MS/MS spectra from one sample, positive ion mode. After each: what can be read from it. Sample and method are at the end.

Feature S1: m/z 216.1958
200.201   21 | 198.185   25 (C12H24NO+ (loss of H2O)) | 181.159   47 (C12H21O+ (loss of H2O + NH3)) | 163.148   100 (C12H19+ (loss of 2 H2O + NH3)) | 125.096   21 | 121.102   34 (C9H13+ (loss of C3H13NO2)) | 107.086   39 (C8H11+) | 97.101   43 (C7H13+) | 95.086   29 (C7H11+) | 83.086   61 (C6H11+) | 81.070   39 (C6H9+) | 69.070   33 (C5H9+) | 60.045   23 (C2H6NO+) | 55.055   26 (C4H7+)
Call: The ion is C12H26NO2+. RT = 3.5 min

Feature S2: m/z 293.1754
275.164   8 (C17H23O3+ (loss of H2O)) | 248.172   27 | 247.169   100 (C16H23O2+ (loss of CH2O2)) | 229.159   41 (C16H21O+ (loss of CH2O2 + H2O)) | 211.149   9 (C16H19+ (loss of CH6O4)) | 201.164   13 (C15H21+ (loss of C2H4O4)) | 151.112   14 (C10H15O+) | 123.081   8 (C8H11O+) | 119.086   8 (C9H11+) | 109.101   10 (C8H13+) | 107.086   9 (C8H11+) | 95.086   18 (C7H11+) | 95.050   9 (C6H7O+) | 81.070   10 (C6H9+)
Call: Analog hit: a known compound | CC(C(=O)O)=C1CCC2(C)CCC(O)C(C)C2C1=O | [M+H]+ | delta +26.0157 | +C2H2. That gives C17H24O4 ([M+H]+). The scaffold is a hypothesis. RT = 3.5 min

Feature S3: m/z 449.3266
413.305   52 (C27H41O3+ (loss of 2 H2O)) | 395.295   50 (C27H39O2+ (loss of 3 H2O)) | 271.205   100 (C19H27O+) | 253.196   49 | 147.117   31 (C11H15+) | 145.102   37 (C11H13+) | 133.103   33 | 126.022   42 | 109.101   35 (C8H13+) | 107.086   44 (C8H11+) | 99.080   51 (C6H11O+) | 95.086   43 (C7H11+) | 81.070   57 (C6H9+) | 75.027   30
Call: The ion is C27H45O5+. RT = 3.6 min

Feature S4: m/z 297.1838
297.184   48 (C20H25O2+ (precursor)) | 252.182   19 | 251.179   80 (C19H23+ (loss of CH2O2)) | 237.127   8 (C17H17O+ (loss of C3H8O)) | 210.136   20 | 209.133   100 (C16H17+ (loss of C4H8O2)) | 181.101   5 (C14H13+) | 173.133   17 (C13H17+) | 167.085   7 (C13H11+) | 147.117   5 (C11H15+) | 143.086   5 (C11H11+) | 131.086   5 (C10H11+) | 113.060   7 (C6H9O2+) | 111.044   8 (C6H7O2+)
Call: C20H25O2+; most likely C20H24O2 as [M+H]+. No structure assigned. RT = 3.6 min.
Ranked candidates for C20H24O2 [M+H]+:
  CC(C)c1ccc2c(c1)CCC1C3=C(CCC21C)C(=O)OC3 (0.44)
  none of these (0.56)

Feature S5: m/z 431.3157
431.315   57 (C27H43O4+ (precursor)) | 413.305   100 (C27H41O3+ (loss of H2O)) | 395.295   59 (C27H39O2+ (loss of 2 H2O)) | 273.221   51 (C19H29O+) | 271.205   64 (C19H27O+) | 255.210   79 (C19H27+) | 161.133   45 (C12H17+) | 159.117   67 (C12H15+) | 147.117   68 (C11H15+) | 145.101   56 (C11H13+) | 109.101   51 (C8H13+) | 107.086   65 (C8H11+) | 95.086   63 (C7H11+) | 81.070   64 (C6H9+)
Call: Best ion formula, uncertain: C27H43O4+. RT = 3.6 min

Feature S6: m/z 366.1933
349.196   10 | 348.184   44 (C16H30NO5S+ (loss of H2O)) | 331.184   20 | 330.173   100 (C16H28NO4S+ (loss of 2 H2O)) | 302.178   13 (C15H28NO3S+ (loss of CH2O2 + H2O)) | 285.185   9 | 240.196   28 (C14H26NO2+) | 194.191   23 (C13H24N+) | 167.109   12 | 126.022   98 (C2H8NO3S+) | 121.101   11 (C9H13+) | 107.086   12 (C8H11+) | 95.086   18 (C7H11+) | 81.070   10 (C6H9+)
Call: C16H32NO6S+; most likely C16H31NO6S as [M+H]+. No structure assigned. RT = 3.7 min.
Ranked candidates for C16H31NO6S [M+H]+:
  O=C(O)CCCCCCCCCCCCC(=O)NCCS(=O)(=O)O (in silico) (0.18)
  none of these (0.82)

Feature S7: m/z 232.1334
232.133   12 (C14H18NO2+ (precursor)) | 219.071   5 | 205.142   18 | 204.139   100 (C13H18NO+ (loss of CO)) | 189.115   7 | 176.107   11 (C11H14NO+ (loss of C3H4O))
Call: The ion is C14H18NO2+. RT = 3.7 min

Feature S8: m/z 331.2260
313.215   100 (C21H29O2+ (loss of H2O)) | 267.215   34 | 231.138   42 (C15H19O2+) | 175.148   38 (C13H19+) | 161.132   92 (C12H17+) | 159.117   34 (C12H15+) | 151.076   35 (C9H11O2+) | 147.117   43 (C11H15+) | 135.117   42 (C10H15+) | 109.101   37 (C8H13+) | 105.070   35 (C8H9+) | 95.086   34 (C7H11+) | 83.086   33 | 81.070   64
Call: Level 3: related to the [M+H-H2O]+ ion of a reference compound, CC(CC(=O)O)C1CCC2C3CC(O)C4CC(O)CCC4(C)C3CCC12C, with -C2H6 (-30.0470 Da). Ion formula C21H31O3+. Treat the relationship as a lead only. RT = 3.7 min

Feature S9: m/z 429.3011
429.304   100 (C27H41O4+ (precursor)) | 411.290   98 (C27H39O3+ (loss of H2O)) | 393.278   49 (C27H37O2+ (loss of 2 H2O)) | 229.158   50 (C16H21O+) | 161.135   46 | 159.117   55 (C12H15+) | 147.117   48 (C11H15+) | 133.101   59 (C10H13+) | 121.101   52 (C9H13+) | 119.086   47 (C9H11+) | 109.101   44 (C8H13+) | 107.086   53 (C8H11+) | 95.087   90 (C7H11+) | 81.070   48 (C6H9+)
Call: The ion is C27H41O4+. RT = 3.7 min

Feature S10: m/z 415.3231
415.322   100 (C27H43O3+ (precursor)) | 397.311   47 (C27H41O2+ (loss of H2O)) | 271.205   42 (C19H27O+) | 167.070   34 (C9H11O3+) | 161.132   45 (C12H17+) | 159.119   34 | 147.117   40 (C11H15+) | 145.103   31 | 133.101   43 (C10H13+) | 121.101   35 (C9H13+) | 109.101   61 (C8H13+) | 107.087   55 (C8H11+) | 95.086   64 (C7H11+) | 81.070   58 (C6H9+)
Call: The ion is C27H43O3+. RT = 3.8 min

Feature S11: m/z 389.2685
372.262   14 | 371.258   44 (C24H35O3+ (loss of H2O)) | 355.263   40 | 354.251   14 | 353.247   41 (C24H33O2+ (loss of 2 H2O)) | 335.236   15 (C24H31O+ (loss of 3 H2O)) | 167.034   12 (C8H7O4+) | 159.117   20 (C12H15+) | 149.023   100 (C8H5O3+) | 147.117   10 (C11H15+) | 145.101   12 (C11H13+) | 107.086   11 (C8H11+) | 95.085   12 (C7H11+) | 71.086   14 (C5H11+)
Call: The ion is C24H37O4+. RT = 3.8 min

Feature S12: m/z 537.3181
537.320   83 (C25H49N2O8S+ (precursor)) | 412.305   45 (C23H42NO5+) | 411.323   12 (C23H43N2O4+) | 403.320   12 | 385.310   16 | 287.221   24 (C16H31O4+) | 144.102   20 (C7H14NO2+) | 126.022   83 (C2H8NO3S+) | 121.103   12 | 109.102   16 | 95.085   14 (C7H11+) | 85.028   100 (C4H5O2+) | 81.071   13 (C6H9+) | 60.081   27 (C3H10N+)
Call: C25H49N2O8S+; most likely C25H48N2O8S as [M+H]+. No structure assigned. RT = 3.8 min.
Ranked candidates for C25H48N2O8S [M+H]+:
  C[N+](C)(C)CC(CC(=O)[O-])OC(=O)CCCCCCCCCCCCCCC(=O)NCCS(=O)(=O)O (in silico) (0.21)
  none of these (0.79)

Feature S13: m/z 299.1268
281.116   10 (C18H17O3+ (loss of H2O)) | 264.109   5 | 263.106   18 (C18H15O2+ (loss of 2 H2O)) | 245.096   8 (C18H13O+ (loss of 3 H2O)) | 235.112   4 (C17H15O+ (loss of CH2O2 + H2O)) | 159.080   5 (C11H11O+) | 149.060   8 (C9H9O2+) | 145.065   11 (C10H9O+) | 134.068   13 | 133.065   100 (C9H9O+) | 108.052   6 | 107.049   81 (C7H7O+ (*Cc1cccc(O)c1)) | 105.070   4 (C8H9+)
Call: Level 2: Enterolactone | C18H18O4 | [M+H]+ | O=C1OCC(Cc2cccc(O)c2)C1Cc1cccc(O)c1 Stereochemistry is not determined. RT = 3.8 min

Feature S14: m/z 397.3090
397.310   100 (C27H41O2+ (precursor)) | 379.300   31 (C27H39O+ (loss of H2O)) | 271.205   15 (C19H27O+) | 253.195   15 (C19H25+) | 159.117   20 (C12H15+) | 157.101   11 (C12H13+) | 147.117   10 (C11H15+) | 145.101   18 (C11H13+) | 121.102   14 (C9H13+) | 119.086   11 (C9H11+) | 109.101   37 (C8H13+) | 107.086   16 (C8H11+) | 95.086   19 (C7H11+) | 81.070   19 (C6H9+)
Call: The ion is C27H41O2+. Class: Steroids and steroid derivatives. RT = 3.8 min

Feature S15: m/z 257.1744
257.174   17 (C14H25O4+ (precursor)) | 239.164   12 (C14H23O3+ (loss of H2O)) | 211.169   13 (C13H23O2+ (loss of CH2O2)) | 193.159   14 (C13H21O+ (loss of CH2O2 + H2O)) | 176.152   17 | 175.148   93 (C13H19+ (loss of CH6O4)) | 133.101   23 (C10H13+) | 122.105   10 | 121.101   100 (C9H13+) | 119.086   23 (C9H11+) | 113.096   10 | 101.060   14 (C5H9O2+) | 95.086   15 (C7H11+) | 57.034   15 (C3H5O+)
Call: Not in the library, but it fragments like Dodecanedioic acid (O=C(O)CCCCCCCCCCC(=O)O) offset by +26.0157 = +C2H2. Likely C14H24O4, observed as [M+H]+. The link is tentative. RT = 3.8 min

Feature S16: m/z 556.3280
520.310   42 (C29H46NO5S+ (loss of 2 H2O)) | 503.301   20 | 502.299   45 (C29H44NO4S+ (loss of 3 H2O)) | 395.294   38 (C27H39O2+) | 377.284   47 (C27H37O+) | 349.289   20 (C26H37+) | 269.189   33 (C19H25O+) | 253.195   37 (C19H25+) | 161.132   30 (C12H17+) | 159.117   35 (C12H15+) | 126.022   100 (C2H8NO3S+) | 109.101   29 (C8H13+) | 95.085   33 (C7H11+) | 81.070   20 (C6H9+)
Call: C29H50NO7S+; most likely C29H49NO7S as [M+H]+. No structure assigned. RT = 3.8 min

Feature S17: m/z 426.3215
374.277   34 | 373.274   100 (C24H37O3+ (loss of 2 H2O + NH3)) | 356.266   20 | 355.263   68 (C24H35O2+ (loss of H9NO3)) | 261.184   15 | 247.169   12 | 213.164   7 (C16H21+) | 207.138   7 (C13H19O2+) | 161.132   9 (C12H17+) | 159.117   10 (C12H15+) | 147.117   10 (C11H15+) | 145.101   8 (C11H13+) | 133.101   8 (C10H13+) | 107.086   10 (C8H11+)
Call: cholic acid, CC(CCC(=O)O)C1CCC2C3C(O)CC4CC(O)CCC4(C)C3CC(O)C12C or a close isomer (C24H40O5, [M+NH4]+). Class: Steroids and steroid derivatives. RT = 3.8 min.
Ranked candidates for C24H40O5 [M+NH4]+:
  cholic acid, CC(CCC(=O)O)C1CCC2C3C(O)CC4CC(O)CCC4(C)C3CC(O)C12C (0.44)
  Muricholic acid, CC(CCC(=O)O)C1CCC2C3C(O)C(O)C4CC(O)CCC4(C)C3CCC12C (0.10)
  CC(CCC(=O)O)C1C(O)CC2C3C(O)CC4CCCCC4(C)C3CC(O)C21C (0.07)
  CC(CCC(=O)O)C1CC(O)C2C3CCC4CC(O)CCC4(C)C3C(O)CC12C (0.05)
  1,3,12-Trihydroxycholan-24-oic acid, CC(CCC(=O)O)C1CCC2C3CCC4CC(O)CC(O)C4(C)C3CC(O)C12C (0.04)
  none of these (0.30)

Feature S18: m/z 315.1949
315.195   13 (C20H27O3+ (precursor)) | 297.184   11 (C20H25O2+ (loss of H2O)) | 270.193   25 | 269.190   100 (C19H25O+ (loss of CH2O2)) | 252.182   14 | 251.179   57 (C19H23+ (loss of CH2O2 + H2O)) | 223.148   4 (C17H19+ (loss of C3H8O3)) | 213.127   8 (C15H17O+) | 209.133   5 (C16H17+) | 196.121   5 | 195.117   27 (C15H15+) | 189.128   6 (C13H17O+) | 175.112   10 (C12H15O+) | 95.086   5 (C7H11+)
Call: The ion is C20H27O3+. Class: Prenol lipids. RT = 3.9 min

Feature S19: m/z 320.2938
320.294   100 (C21H38NO+ (precursor)) | 275.175   5 | 269.127   2 | 229.235   3 | 228.232   23 (C14H30NO+ (loss of C7H8)) | 160.081   2 | 151.097   2 | 150.091   13 (C9H12NO+) | 122.097   7 (C8H12N+) | 95.086   2 (C7H11+) | 92.058   3 | 91.054   43 (C7H7+) | 83.086   2 (C6H11+) | 58.066   11 (C3H8N+)
Call: C21H38NO+; most likely C21H38NO as [M]+. No structure assigned. Class: Benzene and substituted derivatives. RT = 3.9 min.
Ranked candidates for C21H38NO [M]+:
  benzyl-(12-hydroxydodecyl)-dimethylazanium, C[N+](C)(CCCCCCCCCCCCO)Cc1ccccc1 (0.49)
  benzyl-(11-hydroxydodecyl)-dimethylazanium, CC(O)CCCCCCCCCC[N+](C)(C)Cc1ccccc1 (0.08)
  benzyl-(2-hydroxydodecyl)-dimethylazanium, CCCCCCCCCCC(O)C[N+](C)(C)Cc1ccccc1 (0.05)
  none of these (0.38)

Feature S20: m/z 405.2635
387.253   30 (C24H35O4+ (loss of H2O)) | 370.246   31 | 369.242   100 (C24H33O3+ (loss of 2 H2O)) | 352.235   33 | 351.232   92 (C24H31O2+ (loss of 3 H2O)) | 341.247   23 (C23H33O2+ (loss of CH2O2 + H2O)) | 333.221   28 (C24H29O+ (loss of H8O4)) | 324.240   22 | 323.236   79 (C23H31O+ (loss of CH6O4)) | 229.159   37 (C16H21O+) | 227.143   29 (C16H19O+) | 213.164   28 (C16H21+) | 209.133   46 (C16H17+) | 119.086   24 (C9H11+)
Call: C24H37O5+; most likely C24H36O5 as [M+H]+. No structure assigned. RT = 3.9 min.
Ranked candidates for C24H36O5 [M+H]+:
  7beta-hydroxy-3,12-dioxo-5beta-cholan-24-oate, CC(CCC(=O)O)C1CCC2C3C(O)CC4CC(=O)CCC4(C)C3CC(=O)C12C (0.10)
  none of these (0.90)

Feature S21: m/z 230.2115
212.201   26 (C13H26NO+ (loss of H2O)) | 195.175   54 (C13H23O+ (loss of H2O + NH3)) | 177.164   100 (C13H21+ (loss of 2 H2O + NH3)) | 135.117   33 (C10H15+ (loss of C3H13NO2)) | 125.096   25 (C8H13O+) | 121.101   56 (C9H13+) | 107.086   29 (C8H11+) | 97.101   65 (C7H13+) | 95.086   55 (C7H11+) | 83.086   54 (C6H11+) | 81.070   42 (C6H9+) | 69.070   59 (C5H9+) | 57.070   25 (C4H9+) | 55.055   28 (C4H7+)
Call: The ion is C13H28NO2+. RT = 3.9 min

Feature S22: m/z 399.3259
399.327   26 (C27H43O2+ (precursor)) | 382.319   37 | 381.315   100 (C27H41O+ (loss of H2O)) | 255.211   16 (C19H27+) | 227.180   16 (C17H23+) | 213.164   21 (C16H21+) | 159.117   24 (C12H15+) | 145.101   27 (C11H13+) | 121.101   15 (C9H13+) | 119.086   15 (C9H11+) | 109.101   47 (C8H13+) | 107.086   21 (C8H11+) | 95.086   20 (C7H11+) | 81.070   22 (C6H9+)
Call: The ion is C27H43O2+. Class: Steroids and steroid derivatives. RT = 3.9 min

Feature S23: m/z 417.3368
417.336   23 (C27H45O3+ (precursor)) | 400.329   36 | 399.326   100 (C27H43O2+ (loss of H2O)) | 382.318   19 | 381.315   53 (C27H41O+ (loss of 2 H2O)) | 255.210   21 (C19H27+) | 227.179   19 (C17H23+) | 213.164   19 (C16H21+) | 159.117   29 (C12H15+) | 145.101   29 (C11H13+) | 109.101   30 (C8H13+) | 107.086   22 (C8H11+) | 95.085   20 (C7H11+) | 81.070   24 (C6H9+)
Call: The ion is C27H45O3+. RT = 3.9 min

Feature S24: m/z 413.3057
413.306   100 (C27H41O3+ (precursor)) | 213.164   24 (C16H21+) | 161.133   20 (C12H17+) | 159.117   37 (C12H15+) | 147.117   18 (C11H15+) | 145.101   25 (C11H13+) | 133.101   20 (C10H13+) | 121.101   16 (C9H13+) | 119.086   17 (C9H11+) | 107.086   27 (C8H11+) | 105.070   19 (C8H9+) | 95.085   27 (C7H11+) | 93.070   17 (C7H9+) | 81.070   34 (C6H9+)
Call: The ion is C27H41O3+. RT = 3.9 min

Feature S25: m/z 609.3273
294.194   6 | 293.185   30 (C16H25N2O3+) | 292.172   6 | 291.170   24 (C16H23N2O3+) | 275.175   8 (C16H23N2O2+) | 273.159   7 (C16H21N2O2+) | 180.102   7 (C10H14NO2+) | 169.106   7 | 168.102   65 (C9H14NO2+) | 167.090   14 | 166.086   100 (C9H12NO2+) | 150.092   19 (C9H12NO+) | 148.076   27 (C9H10NO+) | 108.081   9 (C7H10N+)
Call: The ion is C33H45N4O7+. RT = 3.9 min

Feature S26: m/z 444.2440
399.239   28 | 398.236   100 (C21H36NO4S+ (loss of CH2O2)) | 273.222   24 (C19H29O+) | 264.130   23 | 191.146   18 (C10H23OS+) | 180.104   21 (C7H18NO2S+) | 149.133   36 (C11H17+) | 135.119   19 | 126.022   80 (C2H8NO3S+) | 121.101   55 (C9H13+) | 119.087   19 | 109.101   45 (C8H13+) | 95.085   28 (C7H11+) | 81.070   24 (C6H9+)
Call: C22H38NO6S+; most likely C22H37NO6S as [M+H]+. No structure assigned. RT = 3.9 min

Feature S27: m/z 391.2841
373.273   21 (C24H37O3+ (loss of H2O)) | 356.266   31 | 355.263   100 (C24H35O2+ (loss of 2 H2O)) | 337.252   21 (C24H33O+ (loss of 3 H2O)) | 173.132   18 (C13H17+) | 161.132   26 (C12H17+) | 159.117   46 (C12H15+) | 149.023   20 (C8H5O3+) | 147.117   24 (C11H15+) | 145.101   16 (C11H13+) | 135.117   16 (C10H15+) | 133.101   16 (C10H13+) | 95.085   15 (C7H11+) | 81.070   20 (C6H9+)
Call: cholic acid, CC(CCC(=O)O)C1CCC2C3C(O)CC4CC(O)CCC4(C)C3CC(O)C12C or a close isomer (C24H40O5, [M+H-H2O]+). RT = 3.9 min.
Ranked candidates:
  3alpha,12alpha-Dihydroxy-5beta-chol-8-en-24-oic Acid, CC(CCC(=O)O)C1CCC2C3=C(CC(O)C21C)C1(C)CCC(O)CC1CC3 as [M+H]+ (0.16)
  cholic acid, CC(CCC(=O)O)C1CCC2C3C(O)CC4CC(O)CCC4(C)C3CC(O)C12C as [M+H-H2O]+ (0.10)
  avicholic acid, CC(CCC(=O)O)C1C(O)CC2C3C(O)CC4CC(O)CCC4(C)C3CCC21C as [M+H-H2O]+ (0.03)
  none of these (0.71)

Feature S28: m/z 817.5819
374.277   13 | 373.273   47 (C24H37O3+) | 356.266   27 | 355.263   100 (C24H35O2+) | 337.252   16 (C24H33O+) | 213.164   7 (C16H21+) | 199.148   6 (C15H19+) | 173.132   10 (C13H17+) | 161.132   14 (C12H17+) | 159.117   24 (C12H15+) | 147.117   10 (C11H15+) | 145.101   6 (C11H13+) | 135.117   6 (C10H15+) | 81.070   8 (C6H9+)
Call: The ion is C48H81O10+. RT = 4.0 min.
Ranked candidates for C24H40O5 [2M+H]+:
  Muricholic acid, CC(CCC(=O)O)C1CCC2C3C(O)C(O)C4CC(O)CCC4(C)C3CCC12C (0.30)
  none of these (0.70)

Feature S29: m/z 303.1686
303.169   100 (C17H23N2O3+ (precursor)) | 287.138   4 (C16H19N2O3+ (loss of CH4)) | 285.164   5 | 244.152   20 | 243.149   95 (C15H19N2O+ (loss of C2H4O2)) | 230.141   7 | 180.102   33 (C10H14NO2+) | 166.086   18 (C9H12NO2+) | 148.076   9 (C9H10NO+) | 137.060   8 (C8H9O2+) | 124.076   11 (C7H10NO+)
Call: C17H23N2O3+; most likely C17H22N2O3 as [M+H]+. No structure assigned. Class: Tetrapyrroles and derivatives. RT = 4.0 min.
Ranked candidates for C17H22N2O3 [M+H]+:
  CCC1=C(C)C(=O)NC1=Cc1[nH]c(C)c(CCC(=O)O)c1C (0.16)
  none of these (0.84)

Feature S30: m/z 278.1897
278.190   100 (C20H24N+ (precursor)) | 234.136   8 | 233.132   38 (C18H17+ (loss of C2H7N)) | 191.086   13 (C15H11+ (loss of C5H13N)) | 155.086   8 (C12H11+) | 149.023   10 | 117.070   27 (C9H9+) | 109.101   10 (C8H13+) | 105.070   34 (C8H9+) | 95.086   18 (C7H11+) | 91.054   36 (C7H7+) | 84.081   10 (C5H10N+) | 81.070   18 (C6H9+) | 67.055   14 (C5H7+)
Call: The ion is C20H24N+. RT = 4.0 min

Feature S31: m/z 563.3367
563.336   84 (C27H51N2O8S+ (precursor)) | 438.321   55 (C25H44NO5+) | 431.316   70 | 413.305   54 | 277.215   24 (C18H29O2+) | 159.117   17 (C12H15+) | 144.102   28 (C7H14NO2+) | 135.117   31 (C10H15+) | 126.022   87 (C2H8NO3S+) | 121.101   36 (C9H13+) | 95.085   17 (C7H11+) | 85.028   100 (C4H5O2+) | 81.070   22 (C6H9+) | 60.081   40 (C3H10N+)
Call: C27H51N2O8S+; most likely C27H50N2O8S as [M+H]+. No structure assigned. RT = 4.0 min.
Ranked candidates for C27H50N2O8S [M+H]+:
  C[N+](C)(C)CC(CC(=O)[O-])OC(=O)CCCCCCCC=CCCCCCCCC(=O)NCCS(=O)(=O)O (in silico) (0.19)
  none of these (0.81)

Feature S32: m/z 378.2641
360.256   5 (C22H34NO3+ (loss of H2O)) | 316.198   19 | 315.195   65 (C20H27O3+ (loss of C2H9NO)) | 297.185   11 (C20H25O2+ (loss of C2H11NO2)) | 279.174   5 (C20H23O+ (loss of C2H13NO3)) | 270.193   25 | 269.189   100 (C19H25O+) | 252.182   10 | 251.179   38 (C19H23+) | 213.131   4 | 195.117   11 (C15H15+) | 175.112   5 (C12H15O+)
Call: The ion is C22H36NO4+. Class: Prenol lipids. RT = 4.1 min

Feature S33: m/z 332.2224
316.198   12 | 315.195   46 (C20H27O3+ (loss of NH3)) | 297.184   16 (C20H25O2+ (loss of H2O + NH3)) | 279.231   16 | 270.193   25 | 269.189   100 (C19H25O+ (loss of CH5NO2)) | 252.182   12 | 251.179   43 (C19H23+ (loss of CH7NO3)) | 195.117   13 | 142.026   7 | 109.101   8 (C8H13+) | 95.085   14 (C7H11+) | 81.070   14 (C6H9+) | 67.055   7 (C5H7+)
Call: C20H30NO3+; most likely C20H26O3 as [M+NH4]+. No structure assigned. RT = 4.1 min

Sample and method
Organism or sample type: Mus musculus
Mass spectrometer: Q-Exactive
Preparation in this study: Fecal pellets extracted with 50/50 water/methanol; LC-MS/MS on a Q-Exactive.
Run details: material: feces; time: collection 2; medium: high-fat diet; latitude and longitude as deposited: 32.84 N, 117.26 W; extract: 50/50 water/methanol; setting: On counter; genotype: LDLR knockout; dose: 8 weeks; cage: 3; treatment: room air control
Study: Mouse Fecal Metabolites
Accession: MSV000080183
